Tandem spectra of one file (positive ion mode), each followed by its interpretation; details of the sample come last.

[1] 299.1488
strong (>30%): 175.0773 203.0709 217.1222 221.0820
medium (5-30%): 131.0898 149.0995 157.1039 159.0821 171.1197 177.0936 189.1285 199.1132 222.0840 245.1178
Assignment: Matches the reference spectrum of Hydroheptilidic-acid. Formula C15H22O6, ion [M+H]+, structure C1(C(C)C)CCC2(O)COC(=O)C2C1C=C(CO)C(=O)O. (Prenol lipids). Retention 3.2 min.
Annotated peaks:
m/z 245.1178 C15H17O3+ loss of 3 H2O
m/z 221.0820 C12H13O4+ loss of C3H10O2
m/z 217.1222 C14H17O2+ loss of CH6O4
m/z 203.0709 C12H11O3+ loss of C3H12O3
m/z 199.1132 C14H15O+
m/z 189.1285 C13H17O+
m/z 159.0821 C11H11O+

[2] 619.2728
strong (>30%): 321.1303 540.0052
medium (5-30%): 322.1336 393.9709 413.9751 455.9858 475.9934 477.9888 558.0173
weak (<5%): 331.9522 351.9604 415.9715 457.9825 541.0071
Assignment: Ion formula C30H44NaO12+; adduct and structure open. Confidence 0.91. Retention 3.2 min.

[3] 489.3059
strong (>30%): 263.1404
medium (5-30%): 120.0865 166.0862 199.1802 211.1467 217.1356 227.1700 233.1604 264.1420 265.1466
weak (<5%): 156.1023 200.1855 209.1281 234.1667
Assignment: Likely formula C26H40N4O5 ([M+H]+, ion C26H41N4O5+). Class: Polypeptides. Confidence 0.93. Retention 3.7 min.
Annotated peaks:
m/z 263.1404 C14H19N2O3+
m/z 217.1356 C13H17N2O+
m/z 209.1281 C11H17N2O2+
m/z 199.1802 C11H23N2O+
m/z 166.0862 C9H12NO2+
m/z 156.1023 C8H14NO2+
Candidates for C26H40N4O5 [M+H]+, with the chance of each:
CCC(C)C(NC(=O)C(N)CC(C)C)C(=O)N1CCCC1C(=O)NC(Cc1ccccc1)C(=O)O (in silico) (0.06)
CCC(C)C(N)C(=O)NC(C(=O)N1CCCC1C(=O)NC(Cc1ccccc1)C(=O)O)C(C)CC (in silico) (0.04)
CC(C)CC(N)C(=O)NC(CC(C)C)C(=O)N1CCCC1C(=O)NC(Cc1ccccc1)C(=O)O (in silico) (0.04)
CCC(C)C(N)C(=O)NC(CC(C)C)C(=O)N1CCCC1C(=O)NC(Cc1ccccc1)C(=O)O (in silico) (0.04)
other (0.82)

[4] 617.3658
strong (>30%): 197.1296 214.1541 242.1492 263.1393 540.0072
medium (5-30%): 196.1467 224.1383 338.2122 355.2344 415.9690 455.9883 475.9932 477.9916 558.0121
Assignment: Likely formula C31H48N6O7 ([M+H]+, ion C31H49N6O7+). Class: Polypeptides. Confidence 0.95. Retention 3.8 min.
Annotated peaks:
m/z 355.2344 C17H31N4O4+
m/z 338.2122 C22H28NO2+
m/z 263.1393 C14H19N2O3+
m/z 242.1492 C9H18N6O2+•
m/z 197.1296 C10H17N2O2+

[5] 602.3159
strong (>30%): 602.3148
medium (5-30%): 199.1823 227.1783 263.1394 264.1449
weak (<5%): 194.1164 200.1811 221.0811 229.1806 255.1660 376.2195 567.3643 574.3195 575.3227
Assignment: Likely formula C28H45N5O8 ([M+Na]+, ion C28H45N5NaO8+). Class: Peptidomimetics. Another ion of the same compound would help confirm this. Confidence 0.91. Retention 4.1 min.
Annotated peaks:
m/z 602.3148 C28H45N5NaO8+ precursor
m/z 255.1660 C8H23N4O5+
m/z 199.1823 C11H23N2O+
m/z 194.1164 C9H17NNaO2+

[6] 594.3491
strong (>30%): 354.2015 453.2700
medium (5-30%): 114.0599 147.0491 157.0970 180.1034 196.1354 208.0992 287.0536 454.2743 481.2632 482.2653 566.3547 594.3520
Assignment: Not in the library, but it fragments like Destruxin E2 (CC(C)C1NC(=O)C2CCCN2C(=O)C(CC2CO2)OC(=O)CCNC(=O)C(C)N(C)C(=O)C(C(C)C)N(C)C1=O) offset by +14.0157 = +CH2. Likely C29H47N5O8, observed as [M+H]+. Likely change: one more CH2 (methylated form or homolog). Treat the relationship as a lead only. Retention 4.3 min.
Annotated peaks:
m/z 594.3520 C29H48N5O8+ precursor
m/z 566.3547 C28H48N5O7+ loss of CO
m/z 453.2700 C22H37N4O6+
m/z 208.0992 C11H14NO3+
m/z 196.1354 C11H18NO2+
m/z 180.1034 C10H14NO2+

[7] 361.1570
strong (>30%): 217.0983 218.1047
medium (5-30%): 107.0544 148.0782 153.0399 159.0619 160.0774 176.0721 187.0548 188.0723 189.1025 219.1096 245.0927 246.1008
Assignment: Formula C19H24N2O3S, ion [M+H]+. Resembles Fusaperazine E (CSC1C(=O)N(C)C(=Cc2ccc(OCC=C(C)C)cc2)C(=O)N1C) but not peak for peak; possibly an isomer. Class: Organic acids and derivatives > Carboxylic acids and derivatives. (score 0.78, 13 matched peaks). Retention 5.6 min.
Annotated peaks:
m/z 246.1008 C13H14N2O3+•
m/z 245.0927 C13H13N2O3+
m/z 218.1047 C12H14N2O2+•
m/z 217.0983 C12H13N2O2+
m/z 189.1025 C11H13N2O+
m/z 188.0723 C11H10NO2+
m/z 176.0721 C10H10NO2+
m/z 160.0774 C10H10NO+

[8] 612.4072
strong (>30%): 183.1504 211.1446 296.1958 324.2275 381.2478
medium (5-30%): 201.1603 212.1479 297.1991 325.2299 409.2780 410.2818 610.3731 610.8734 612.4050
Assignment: Ion formula C29H54N7O7+; adduct and structure open. Confidence 0.90. Retention 6.2 min.
Annotated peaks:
m/z 612.4050 C29H54N7O7+ precursor
m/z 381.2478 C14H33N6O6+
m/z 211.1446 C11H19N2O2+
m/z 201.1603 C10H21N2O2+
m/z 183.1504 C10H19N2O+

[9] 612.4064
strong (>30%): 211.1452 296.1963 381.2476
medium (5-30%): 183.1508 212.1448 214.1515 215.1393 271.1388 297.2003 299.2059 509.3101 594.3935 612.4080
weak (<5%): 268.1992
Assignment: Ion formula C29H54N7O7+; adduct and structure open. Confidence 0.90. Retention 6.7 min.
Annotated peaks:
m/z 612.4080 C29H54N7O7+ precursor
m/z 509.3101 C24H41N6O6+
m/z 381.2476 C14H33N6O6+
m/z 268.1992 C9H26N5O4+
m/z 215.1393 C10H19N2O3+
m/z 212.1448 C15H18N+
m/z 211.1452 C11H19N2O2+
m/z 183.1508 C10H19N2O+

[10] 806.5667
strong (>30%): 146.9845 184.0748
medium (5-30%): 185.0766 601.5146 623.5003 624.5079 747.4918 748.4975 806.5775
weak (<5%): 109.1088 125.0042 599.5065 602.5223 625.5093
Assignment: Likely formula C46H80NO8P ([M+H]+, ion C46H81NO8P+). Class: Glycerophospholipids. Confidence 0.92. Retention 7.5 min.
Annotated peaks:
m/z 806.5775 C46H81NO8P+ precursor
m/z 748.4975 C42H71NO8P+ loss of C4H10
m/z 184.0748 C5H15NO4P+
m/z 146.9845 C4H4O4P+

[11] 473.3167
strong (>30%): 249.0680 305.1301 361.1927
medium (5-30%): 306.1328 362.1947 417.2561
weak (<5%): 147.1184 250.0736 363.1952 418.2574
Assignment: Likely formula C29H45O3P ([M+H]+, ion C29H46O3P+). Class: Benzene and substituted derivatives. Confidence 0.94. Retention 8.4 min.
Annotated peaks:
m/z 417.2561 C25H38O3P+ loss of C4H8
m/z 361.1927 C21H30O3P+
m/z 305.1301 C17H22O3P+
m/z 249.0680 C13H14O3P+
Candidates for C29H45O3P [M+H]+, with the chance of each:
CC(C)(C)c1ccc(OP(C)(=O)Oc2ccc(C(C)(C)C)cc2C(C)(C)C)c(C(C)(C)C)c1 (0.25)
bis(2,4-ditert-butylphenyl) methyl phosphite, COP(Oc1ccc(C(C)(C)C)cc1C(C)(C)C)Oc1ccc(C(C)(C)C)cc1C(C)(C)C (0.14)
Cc1cc(C(C)(C)C)c(OP(O)Oc2ccc(C(C)(C)C)cc2C(C)(C)C)c(C(C)(C)C)c1 (0.11)
other (0.50)

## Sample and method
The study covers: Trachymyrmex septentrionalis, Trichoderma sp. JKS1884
Instrument: maXis
Study design: Fungus gardens of the fungus-growing ant Trachymyrmex septentrionalis were treated with Trichoderma sp. JKS1884 or PBS control or left untreated (dry), with or without ants. Fungus garden and ant extracts were sampled at day 0, 2 and 4 to follow metabolite changes during colonization.
Run details: time: day 4; material: fungus garden; extract: dichloromethane:methanol 2:1; treatment: Trichoderma sp. JKS1884
Dataset: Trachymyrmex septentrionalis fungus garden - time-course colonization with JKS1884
